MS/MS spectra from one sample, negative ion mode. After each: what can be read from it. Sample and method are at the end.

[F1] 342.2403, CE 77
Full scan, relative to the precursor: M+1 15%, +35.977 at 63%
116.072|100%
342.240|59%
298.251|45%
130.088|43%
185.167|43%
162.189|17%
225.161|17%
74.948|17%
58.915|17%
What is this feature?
C17H32N3O4-; most likely C17H33N3O4 as [M-H]-. No structure assigned. Elutes at 2.0 min.
Peaks:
m/z 116.072 C5H10NO2-
m/z 130.088 C6H12NO2-
m/z 185.167 C10H21N2O-
m/z 225.161 C12H21N2O2-
m/z 298.251 C16H32N3O2- (loss of CO2)
m/z 342.240 precursor

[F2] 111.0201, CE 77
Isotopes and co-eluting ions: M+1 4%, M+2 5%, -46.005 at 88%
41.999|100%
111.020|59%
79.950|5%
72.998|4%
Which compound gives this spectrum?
Ion formula C4H3N2O2-; adduct and structure open. Elutes at 2.0 min.
Peaks:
m/z 41.999 CNO- (loss of C3H3NO)
m/z 111.020 precursor

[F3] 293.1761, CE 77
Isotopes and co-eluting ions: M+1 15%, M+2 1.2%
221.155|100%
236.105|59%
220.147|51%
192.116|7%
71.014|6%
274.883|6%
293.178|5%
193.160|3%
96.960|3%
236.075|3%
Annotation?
Unknown. Elutes at 2.2 min.

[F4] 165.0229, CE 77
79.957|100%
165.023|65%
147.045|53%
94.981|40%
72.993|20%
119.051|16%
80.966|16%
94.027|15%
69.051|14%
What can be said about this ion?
Ion formula C5H9O4S-; adduct and structure open. Elutes at 2.2 min.
Peaks:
m/z 72.993 C2HO3- (loss of C3H8OS)
m/z 80.966 HO3S- (loss of C5H8O)
m/z 94.981 CH3O3S- (loss of C4H6O)
m/z 165.023 precursor

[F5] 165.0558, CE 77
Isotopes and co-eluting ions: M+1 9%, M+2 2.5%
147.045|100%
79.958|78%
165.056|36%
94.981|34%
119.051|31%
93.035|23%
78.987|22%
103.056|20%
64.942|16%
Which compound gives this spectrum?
Ion formula C9H9O3-; adduct and structure open. Elutes at 2.2 min.
Peaks:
m/z 93.035 C6H5O- (loss of C3H4O2)
m/z 103.056 C8H7- (loss of CH2O3)
m/z 119.051 C8H7O- (loss of CH2O2)
m/z 147.045 C9H7O2- (loss of H2O)
m/z 165.056 precursor

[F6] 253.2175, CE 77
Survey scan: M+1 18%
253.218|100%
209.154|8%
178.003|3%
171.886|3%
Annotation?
Ion formula C16H29O2-; adduct and structure open. May be an in-source fragment. Elutes at 2.3 min.
Peaks:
m/z 209.154 C13H21O2- (loss of C3H8)
m/z 253.218 precursor

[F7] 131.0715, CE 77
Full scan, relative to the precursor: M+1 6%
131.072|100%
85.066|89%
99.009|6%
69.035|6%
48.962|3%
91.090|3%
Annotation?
Ion formula C6H11O3-; adduct and structure open. Likely class: Fatty Acyls. Elutes at 2.3 min.
Peaks:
m/z 69.035 C4H5O- (loss of C2H6O2)
m/z 85.066 C5H9O- (loss of CH2O2)
m/z 131.072 precursor

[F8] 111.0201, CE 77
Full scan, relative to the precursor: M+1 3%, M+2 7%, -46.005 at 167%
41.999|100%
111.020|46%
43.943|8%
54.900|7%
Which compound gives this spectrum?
Ion formula C4H3N2O2-; adduct and structure open. Elutes at 2.5 min.
Peaks:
m/z 41.999 CNO- (loss of C3H3NO)
m/z 111.020 precursor

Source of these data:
Species: Escherichia coli
Acquired on: Thermo Orbitrap Exploris 240
Time: 2 h
Strain: clinical isolate
Treatment: untreated growth control
Material: bacterial cell pellet
Sample: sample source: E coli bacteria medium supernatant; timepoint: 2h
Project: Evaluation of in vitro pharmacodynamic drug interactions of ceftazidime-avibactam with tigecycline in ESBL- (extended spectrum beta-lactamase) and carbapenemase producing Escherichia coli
